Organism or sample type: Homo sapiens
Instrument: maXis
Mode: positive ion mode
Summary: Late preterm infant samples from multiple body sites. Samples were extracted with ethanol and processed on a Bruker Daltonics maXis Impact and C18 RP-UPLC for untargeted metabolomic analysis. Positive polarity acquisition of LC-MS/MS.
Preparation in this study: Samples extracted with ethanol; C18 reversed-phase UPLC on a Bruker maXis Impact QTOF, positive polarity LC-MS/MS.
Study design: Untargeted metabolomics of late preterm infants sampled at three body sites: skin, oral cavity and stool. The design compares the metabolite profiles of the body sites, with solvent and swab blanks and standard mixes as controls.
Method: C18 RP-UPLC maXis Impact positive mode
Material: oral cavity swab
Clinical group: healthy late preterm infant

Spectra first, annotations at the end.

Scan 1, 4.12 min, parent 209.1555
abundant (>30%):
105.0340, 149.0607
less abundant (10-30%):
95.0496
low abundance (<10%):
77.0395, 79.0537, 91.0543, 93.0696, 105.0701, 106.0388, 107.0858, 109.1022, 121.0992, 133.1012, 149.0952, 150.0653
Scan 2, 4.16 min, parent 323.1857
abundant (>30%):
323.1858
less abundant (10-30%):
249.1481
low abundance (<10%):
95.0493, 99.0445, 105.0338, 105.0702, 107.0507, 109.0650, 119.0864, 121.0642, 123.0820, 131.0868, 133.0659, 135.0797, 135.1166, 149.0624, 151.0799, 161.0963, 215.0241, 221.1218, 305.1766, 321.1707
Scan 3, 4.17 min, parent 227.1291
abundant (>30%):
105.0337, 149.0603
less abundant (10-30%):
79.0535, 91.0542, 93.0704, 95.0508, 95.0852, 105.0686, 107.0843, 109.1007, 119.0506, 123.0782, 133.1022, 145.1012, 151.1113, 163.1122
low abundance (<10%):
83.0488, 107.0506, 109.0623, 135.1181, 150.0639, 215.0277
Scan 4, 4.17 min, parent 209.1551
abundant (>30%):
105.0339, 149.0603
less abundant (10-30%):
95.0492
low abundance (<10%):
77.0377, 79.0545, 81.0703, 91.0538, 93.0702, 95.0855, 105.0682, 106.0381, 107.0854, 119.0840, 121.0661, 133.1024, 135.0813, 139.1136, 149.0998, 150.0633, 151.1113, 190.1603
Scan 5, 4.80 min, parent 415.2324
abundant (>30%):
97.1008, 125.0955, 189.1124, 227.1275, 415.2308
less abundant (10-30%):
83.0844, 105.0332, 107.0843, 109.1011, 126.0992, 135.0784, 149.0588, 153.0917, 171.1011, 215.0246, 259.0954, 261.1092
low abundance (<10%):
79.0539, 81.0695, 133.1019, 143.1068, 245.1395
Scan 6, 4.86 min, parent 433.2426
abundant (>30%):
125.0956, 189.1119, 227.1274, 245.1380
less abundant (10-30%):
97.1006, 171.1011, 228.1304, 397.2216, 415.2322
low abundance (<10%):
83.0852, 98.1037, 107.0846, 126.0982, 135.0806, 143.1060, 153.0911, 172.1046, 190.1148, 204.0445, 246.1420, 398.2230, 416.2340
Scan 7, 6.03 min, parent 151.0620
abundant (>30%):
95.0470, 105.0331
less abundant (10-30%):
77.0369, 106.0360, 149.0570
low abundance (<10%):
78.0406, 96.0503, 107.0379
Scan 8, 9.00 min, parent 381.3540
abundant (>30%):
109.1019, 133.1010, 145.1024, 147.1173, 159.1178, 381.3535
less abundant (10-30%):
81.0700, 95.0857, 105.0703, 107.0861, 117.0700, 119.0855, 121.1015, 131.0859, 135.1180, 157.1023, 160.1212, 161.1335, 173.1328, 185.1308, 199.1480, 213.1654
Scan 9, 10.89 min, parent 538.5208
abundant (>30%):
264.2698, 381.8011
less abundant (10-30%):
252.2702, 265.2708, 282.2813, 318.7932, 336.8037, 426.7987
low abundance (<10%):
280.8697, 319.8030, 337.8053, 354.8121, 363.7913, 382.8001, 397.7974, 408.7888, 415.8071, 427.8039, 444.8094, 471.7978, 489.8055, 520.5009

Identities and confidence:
1 (209.1555): Composition C13H21O2+; not identified further.
Peak assignments: 77.0395 = C6H5+ loss of C7H16O2 | 95.0496 = C6H7O+ loss of C7H14O | 105.0340 = C7H5O+ loss of C6H16O
2 (323.1857): Best ion formula, uncertain: C18H27O5+.
Peak assignments: 95.0493 = C6H7O+ | 99.0445 = C5H7O2+ | 105.0338 = C7H5O+ | 105.0702 = C8H9+ | 109.0650 = C7H9O+ | 119.0864 = C9H11+ | 121.0642 = C8H9O+ | 133.0659 = C9H9O+ loss of C9H18O4 | 135.0797 = C9H11O+ loss of C9H16O4 | 135.1166 = C10H15+ loss of C8H12O5 | 161.0963 = C11H13O+ loss of C7H14O4 | 249.1481 = C15H21O3+ loss of C3H6O2 | 305.1766 = C18H25O4+ loss of H2O | 323.1858 = precursor
3 (227.1291): Likely formula C12H18O4 ([M+H]+, ion C12H19O4+).
Peak assignments: 79.0535 = C6H7+ loss of C6H12O4 | 83.0488 = C5H7O+ loss of C7H12O3 | 91.0542 = C7H7+ loss of C5H12O4 | 93.0704 = C7H9+ loss of C5H10O4 | 95.0852 = C7H11+ loss of C5H8O4 | 105.0337 = C7H5O+ loss of C5H14O3 | 109.1007 = C8H13+ loss of C4H6O4 | 133.1022 = C10H13+ loss of C2H6O4 | 145.1012 = C11H13+ loss of CH6O4 | 149.0603 = C9H9O2+ loss of C3H10O2 | 151.1113 = C10H15O+ loss of C2H4O3 | 163.1122 = C11H15O+ loss of CH2O2 + H2O
4 (209.1551): Composition C13H21O2+; not identified further.
Peak assignments: 77.0377 = C6H5+ loss of C7H16O2 | 95.0492 = C6H7O+ loss of C7H14O | 105.0339 = C7H5O+ loss of C6H16O
5 (415.2324): Composition C21H35O8+; not identified further.
Peak assignments: 79.0539 = C6H7+ | 81.0695 = C6H9+ | 97.1008 = C7H13+ | 105.0332 = C7H5O+ | 109.1011 = C8H13+ | 125.0955 = C8H13O+ | 133.1019 = C10H13+ | 143.1068 = C8H15O2+ | 153.0917 = C9H13O2+ | 171.1011 = C9H15O3+ | 189.1124 = C9H17O4+ | 227.1275 = C12H19O4+ loss of C9H16O4 | 245.1395 = C12H21O5+ loss of C9H14O3 | 415.2308 = precursor
6 (433.2426): Best ion formula, uncertain: C21H37O9+.
Peak assignments: 83.0852 = C6H11+ | 97.1006 = C7H13+ | 125.0956 = C8H13O+ | 135.0806 = C9H11O+ | 143.1060 = C8H15O2+ | 153.0911 = C9H13O2+ | 171.1011 = C9H15O3+ | 189.1119 = C9H17O4+ | 227.1274 = C12H19O4+ | 245.1380 = C12H21O5+ loss of C9H16O4 | 397.2216 = C21H33O7+ loss of 2 H2O | 415.2322 = C21H35O8+ loss of H2O
7 (151.0620): Likely formula C6H6N4O ([M+H]+, ion C6H7N4O+).
Peak assignments: 95.0470 = C4H5N3+• | 105.0331 = C5H3N3+•
8 (381.3540): Composition C28H45+; not identified further. Likely class: Steroids and steroid derivatives.
Peak assignments: 81.0700 = C6H9+ | 95.0857 = C7H11+ | 105.0703 = C8H9+ | 107.0861 = C8H11+ | 109.1019 = C8H13+ | 117.0700 = C9H9+ | 119.0855 = C9H11+ | 121.1015 = C9H13+ | 131.0859 = C10H11+ | 133.1010 = C10H13+ | 147.1173 = C11H15+ | 157.1023 = C12H13+ | 159.1178 = C12H15+ | 161.1335 = C12H17+ | 173.1328 = C13H17+ | 199.1480 = C15H19+ loss of C13H26 | 381.3535 = precursor
9 (538.5208): Head-group and chain ions give ceramide: Cer 18:1;O2/16:0, C34H67NO3, [M+H]+.
Peak assignments: 252.2702 = C17H34N+ | 264.2698 = C18H34N+
